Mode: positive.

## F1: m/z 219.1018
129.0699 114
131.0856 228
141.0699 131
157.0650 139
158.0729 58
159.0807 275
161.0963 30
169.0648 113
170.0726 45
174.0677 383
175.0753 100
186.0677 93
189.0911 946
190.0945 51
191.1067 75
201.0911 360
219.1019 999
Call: Ion formula C13H15O3+; adduct and structure open. (p = 1.00). tR 2.3 min.
Peaks: m/z 219.1019 C13H15O3+ precursor; m/z 201.0911 C13H13O2+ (H2O lost); m/z 191.1067 C12H15O2+ (CO lost); m/z 189.0911 C12H13O2+ (CH2O lost); m/z 175.0753 C11H11O2+ (C2H4O lost); m/z 174.0677 C11H10O2+•; m/z 169.0648 C12H9O+ (CH6O2 lost); m/z 159.0807 C11H11O+ (C2H4O2 lost); m/z 157.0650 C11H9O+ (C2H6O2 lost); m/z 141.0699 C11H9+ (C2H6O3 lost); m/z 131.0856 C10H11+ (C3H4O3 lost); m/z 129.0699 C10H9+ (C3H6O3 lost)

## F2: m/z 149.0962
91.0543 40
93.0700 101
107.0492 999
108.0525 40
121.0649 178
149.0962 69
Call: Ion formula C10H13O+; adduct and structure open. (p = 1.00). tR 2.2 min.
Peaks: m/z 149.0962 C10H13O+ precursor; m/z 121.0649 C8H9O+ (C2H4 lost); m/z 107.0492 C7H7O+ (C3H6 lost); m/z 93.0700 C7H9+ (C3H4O lost)

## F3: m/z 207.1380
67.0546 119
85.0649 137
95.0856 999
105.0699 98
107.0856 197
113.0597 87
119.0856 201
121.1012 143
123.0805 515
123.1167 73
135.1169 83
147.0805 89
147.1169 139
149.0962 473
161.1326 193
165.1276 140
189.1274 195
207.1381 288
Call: Ion formula C13H19O2+; adduct and structure open. (p = 1.00). tR 2.2 min.
Peaks: m/z 207.1381 C13H19O2+ precursor; m/z 189.1274 C13H17O+ (H2O lost); m/z 165.1276 C11H17O+ (C2H2O lost); m/z 161.1326 C12H17+ (CH2O2 lost); m/z 149.0962 C10H13O+ (C3H6O lost); m/z 147.0805 C10H11O+ (C3H8O lost); m/z 123.1167 C9H15+ (C4H4O2 lost); m/z 119.0856 C9H11+ (C4H8O2 lost); m/z 113.0597 C6H9O2+ (C7H10 lost); m/z 107.0856 C8H11+ (C5H8O2 lost); m/z 105.0699 C8H9+ (C5H10O2 lost); m/z 95.0856 C7H11+ (C6H8O2 lost); m/z 85.0649 C5H9O+ (C8H10O lost); m/z 67.0546 C5H7+ (C8H12O2 lost)

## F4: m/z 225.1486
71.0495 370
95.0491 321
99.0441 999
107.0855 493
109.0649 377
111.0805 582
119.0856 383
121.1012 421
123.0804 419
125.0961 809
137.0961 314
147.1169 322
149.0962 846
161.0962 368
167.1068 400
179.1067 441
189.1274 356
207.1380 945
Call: Likely formula C13H20O3 ([M+H]+, ion C13H21O3+). (p = 0.89). tR 2.4 min.
Peaks: m/z 207.1380 C13H19O2+ (H2O lost); m/z 189.1274 C13H17O+ (2 H2O lost); m/z 179.1067 C11H15O2+ (C2H6O lost); m/z 167.1068 C10H15O2+ (C3H6O lost); m/z 161.0962 C11H13O+ (C2H8O2 lost); m/z 149.0962 C10H13O+ (C3H8O2 lost); m/z 137.0961 C9H13O+ (C4H8O2 lost); m/z 119.0856 C9H11+ (C4H10O3 lost); m/z 111.0805 C7H11O+ (C6H10O2 lost); m/z 109.0649 C7H9O+ (C6H12O2 lost); m/z 107.0855 C8H11+ (C5H10O3 lost); m/z 99.0441 C5H7O2+ (C8H14O lost); m/z 95.0491 C6H7O+ (C7H14O2 lost); m/z 71.0495 C4H7O+ (C9H14O2 lost)

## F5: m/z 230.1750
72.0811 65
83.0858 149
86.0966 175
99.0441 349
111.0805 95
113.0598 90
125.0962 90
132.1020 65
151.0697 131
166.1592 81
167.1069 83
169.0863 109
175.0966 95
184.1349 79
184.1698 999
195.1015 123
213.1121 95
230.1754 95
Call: Likely formula C12H23NO3 ([M+H]+, ion C12H24NO3+). (p = 0.92). tR 2.3 min.
Peaks: m/z 230.1754 C12H24NO3+ precursor; m/z 184.1698 C11H22NO+ (CH2O2 lost); m/z 167.1069 C10H15O2+ (C2H9NO lost); m/z 166.1592 C11H20N+ (CH2O2 + H2O lost); m/z 132.1020 C6H14NO2+ (C6H10O lost); m/z 113.0598 C6H9O2+ (C6H15NO lost); m/z 111.0805 C7H11O+ (C5H13NO2 lost); m/z 99.0441 C5H7O2+ (C7H17NO lost); m/z 86.0966 C5H12N+ (C7H12O3 lost); m/z 83.0858 C6H11+ (C6H13NO3 lost); m/z 72.0811 C4H10N+ (C8H14O3 lost)

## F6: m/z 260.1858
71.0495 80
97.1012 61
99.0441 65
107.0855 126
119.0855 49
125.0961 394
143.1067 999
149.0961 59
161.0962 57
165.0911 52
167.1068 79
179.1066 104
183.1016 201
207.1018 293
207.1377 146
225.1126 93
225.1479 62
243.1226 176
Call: Likely formula C13H22O4 ([M+NH4]+, ion C13H26NO4+). (p = 0.92). tR 2.4 min.
Peaks: m/z 225.1479 C13H21O3+ (H2O + NH3 lost); m/z 207.1377 C13H19O2+ (2 H2O + NH3 lost); m/z 183.1016 C10H15O3+ (C3H11NO lost); m/z 179.1066 C11H15O2+ (C2H11NO2 lost); m/z 167.1068 C10H15O2+ (C3H11NO2 lost); m/z 165.0911 C10H13O2+ (C3H13NO2 lost); m/z 161.0962 C11H13O+ (C2H13NO3 lost); m/z 149.0961 C10H13O+ (C3H13NO3 lost); m/z 143.1067 C8H15O2+ (C5H11NO2 lost); m/z 119.0855 C9H11+ (C4H15NO4 lost); m/z 107.0855 C8H11+ (C5H15NO4 lost); m/z 99.0441 C5H7O2+ (C8H19NO2 lost); m/z 97.1012 C7H13+ (C6H13NO4 lost); m/z 71.0495 C4H7O+ (C9H19NO3 lost)

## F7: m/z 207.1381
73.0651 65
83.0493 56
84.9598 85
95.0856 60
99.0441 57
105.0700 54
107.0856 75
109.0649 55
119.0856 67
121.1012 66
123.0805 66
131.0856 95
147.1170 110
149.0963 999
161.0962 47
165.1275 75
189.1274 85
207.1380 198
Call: Ion formula C13H19O2+; adduct and structure open. (p = 0.99). tR 2.4 min.
Peaks: m/z 207.1380 C13H19O2+ precursor; m/z 189.1274 C13H17O+ (H2O lost); m/z 165.1275 C11H17O+ (C2H2O lost); m/z 161.0962 C11H13O+ (C2H6O lost); m/z 149.0963 C10H13O+ (C3H6O lost); m/z 131.0856 C10H11+ (C3H8O2 lost); m/z 119.0856 C9H11+ (C4H8O2 lost); m/z 109.0649 C7H9O+ (C6H10O lost); m/z 107.0856 C8H11+ (C5H8O2 lost); m/z 105.0700 C8H9+ (C5H10O2 lost); m/z 99.0441 C5H7O2+ (C8H12 lost); m/z 95.0856 C7H11+ (C6H8O2 lost); m/z 83.0493 C5H7O+ (C8H12O lost); m/z 73.0651 C4H9O+ (C9H10O lost)

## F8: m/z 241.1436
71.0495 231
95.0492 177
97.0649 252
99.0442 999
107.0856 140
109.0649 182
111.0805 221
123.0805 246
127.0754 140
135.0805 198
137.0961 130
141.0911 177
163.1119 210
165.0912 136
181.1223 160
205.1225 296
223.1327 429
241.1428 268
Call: Ion formula C13H21O4+; adduct and structure open. (p = 0.99). tR 2.1 min.
Peaks: m/z 241.1428 C13H21O4+ precursor; m/z 223.1327 C13H19O3+ (H2O lost); m/z 205.1225 C13H17O2+ (2 H2O lost); m/z 181.1223 C11H17O2+ (C2H4O2 lost); m/z 165.0912 C10H13O2+ (C3H8O2 lost); m/z 163.1119 C11H15O+ (C2H6O3 lost); m/z 141.0911 C8H13O2+ (C5H8O2 lost); m/z 137.0961 C9H13O+ (C4H8O3 lost); m/z 135.0805 C9H11O+ (C4H10O3 lost); m/z 127.0754 C7H11O2+ (C6H10O2 lost); m/z 111.0805 C7H11O+ (C6H10O3 lost); m/z 109.0649 C7H9O+ (C6H12O3 lost); m/z 107.0856 C8H11+ (C5H10O4 lost); m/z 99.0442 C5H7O2+ (C8H14O2 lost); m/z 97.0649 C6H9O+ (C7H12O3 lost); m/z 95.0492 C6H7O+ (C7H14O3 lost); m/z 71.0495 C4H7O+ (C9H14O3 lost)

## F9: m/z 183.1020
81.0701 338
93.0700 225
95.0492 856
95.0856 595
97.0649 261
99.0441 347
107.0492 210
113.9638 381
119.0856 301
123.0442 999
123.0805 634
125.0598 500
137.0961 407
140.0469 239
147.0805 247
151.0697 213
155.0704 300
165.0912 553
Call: Ion formula C10H15O3+; adduct and structure open. (p = 1.00). tR 2.2 min.
Peaks: m/z 165.0912 C10H13O2+ (H2O lost); m/z 155.0704 C8H11O3+ (C2H4 lost); m/z 147.0805 C10H11O+ (2 H2O lost); m/z 140.0469 C7H8O3+•; m/z 137.0961 C9H13O+ (CH2O2 lost); m/z 125.0598 C7H9O2+ (C3H6O lost); m/z 123.0442 C7H7O2+ (C3H8O lost); m/z 119.0856 C9H11+ (CH2O2 + H2O lost); m/z 107.0492 C7H7O+ (C3H8O2 lost); m/z 99.0441 C5H7O2+ (C5H8O lost); m/z 97.0649 C6H9O+ (C4H6O2 lost); m/z 95.0856 C7H11+ (C3H4O3 lost); m/z 95.0492 C6H7O+ (C4H8O2 lost); m/z 93.0700 C7H9+ (C3H6O3 lost); m/z 81.0701 C6H9+ (C4H6O3 lost)

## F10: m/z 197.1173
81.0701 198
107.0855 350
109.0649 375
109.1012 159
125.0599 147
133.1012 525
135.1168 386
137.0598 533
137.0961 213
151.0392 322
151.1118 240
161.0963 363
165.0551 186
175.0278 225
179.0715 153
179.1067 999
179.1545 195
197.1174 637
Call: Formula C11H16O3, ion [M+H]+. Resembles Loliolide (CC1(C)CC(O)CC2(C)OC(=O)C=C12) but not peak for peak; possibly an isomer. tR 2.4 min.
Peaks: m/z 197.1174 C11H17O3+ precursor; m/z 179.1067 C11H15O2+ (H2O lost); m/z 161.0963 C11H13O+ (2 H2O lost); m/z 151.1118 C10H15O+ (CH2O2 lost); m/z 137.0961 C9H13O+ (C2H4O2 lost); m/z 137.0598 C8H9O2+ (C3H8O lost); m/z 109.1012 C8H13+ (C3H4O3 lost); m/z 109.0649 C7H9O+ (C4H8O2 lost); m/z 107.0855 C8H11+ (C3H6O3 lost); m/z 81.0701 C6H9+ (C5H8O3 lost)

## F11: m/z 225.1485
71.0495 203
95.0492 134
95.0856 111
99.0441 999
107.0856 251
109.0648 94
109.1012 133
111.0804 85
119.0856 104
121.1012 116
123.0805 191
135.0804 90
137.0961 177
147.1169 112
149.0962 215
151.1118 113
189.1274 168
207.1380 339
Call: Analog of 7-methylidene-10-oxo-4-propan-2-ylundec-5-enoic acid (C=C(C=CC(CCC(=O)O)C(C)C)CCC(C)=O); mass difference -28.0313, -C2H4. So [M+H]+ of C13H20O3. The formula is firmer than the structure. tR 2.2 min.
Peaks: m/z 207.1380 C13H19O2+ (H2O lost); m/z 189.1274 C13H17O+ (2 H2O lost); m/z 149.0962 C10H13O+ (C3H8O2 lost); m/z 137.0961 C9H13O+ (C4H8O2 lost); m/z 119.0856 C9H11+ (C4H10O3 lost); m/z 111.0804 C7H11O+ (C6H10O2 lost); m/z 109.1012 C8H13+ (C5H8O3 lost); m/z 109.0648 C7H9O+ (C6H12O2 lost); m/z 107.0856 C8H11+ (C5H10O3 lost); m/z 99.0441 C5H7O2+ (C8H14O lost); m/z 95.0856 C7H11+ (C6H10O3 lost); m/z 95.0492 C6H7O+ (C7H14O2 lost)

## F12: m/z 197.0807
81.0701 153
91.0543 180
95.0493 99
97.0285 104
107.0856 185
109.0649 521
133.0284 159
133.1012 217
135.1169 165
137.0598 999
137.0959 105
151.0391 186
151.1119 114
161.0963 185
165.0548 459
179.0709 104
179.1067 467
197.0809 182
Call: Ion formula C10H13O4+; adduct and structure open. (p = 1.00). tR 2.4 min.
Peaks: m/z 197.0809 C10H13O4+ precursor; m/z 179.0709 C10H11O3+ (H2O lost); m/z 165.0548 C9H9O3+ (CH4O lost); m/z 151.0391 C8H7O3+ (C2H6O lost); m/z 137.0598 C8H9O2+ (C2H4O2 lost); m/z 133.0284 C8H5O2+ (C2H8O2 lost); m/z 109.0649 C7H9O+ (C3H4O3 lost); m/z 107.0856 C8H11+ (C2H2O4 lost); m/z 97.0285 C5H5O2+ (C5H8O2 lost); m/z 95.0493 C6H7O+ (C4H6O3 lost); m/z 91.0543 C7H7+ (C3H6O4 lost); m/z 81.0701 C6H9+ (C4H4O4 lost)

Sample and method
Sample origin: Homo sapiens
Acquired on: Q Exactive
Study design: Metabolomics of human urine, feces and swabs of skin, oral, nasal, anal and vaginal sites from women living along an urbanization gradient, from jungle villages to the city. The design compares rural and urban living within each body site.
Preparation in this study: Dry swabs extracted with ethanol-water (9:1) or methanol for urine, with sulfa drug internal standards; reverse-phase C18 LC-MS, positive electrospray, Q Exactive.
Clinical group: healthy
Material: feces
Extract: ethanol-water (9:1)
Method: C18 positive ESI, Q Exactive
Title: Amerindians UrbanizationGradient
Tags: feces, urine, skin, urban
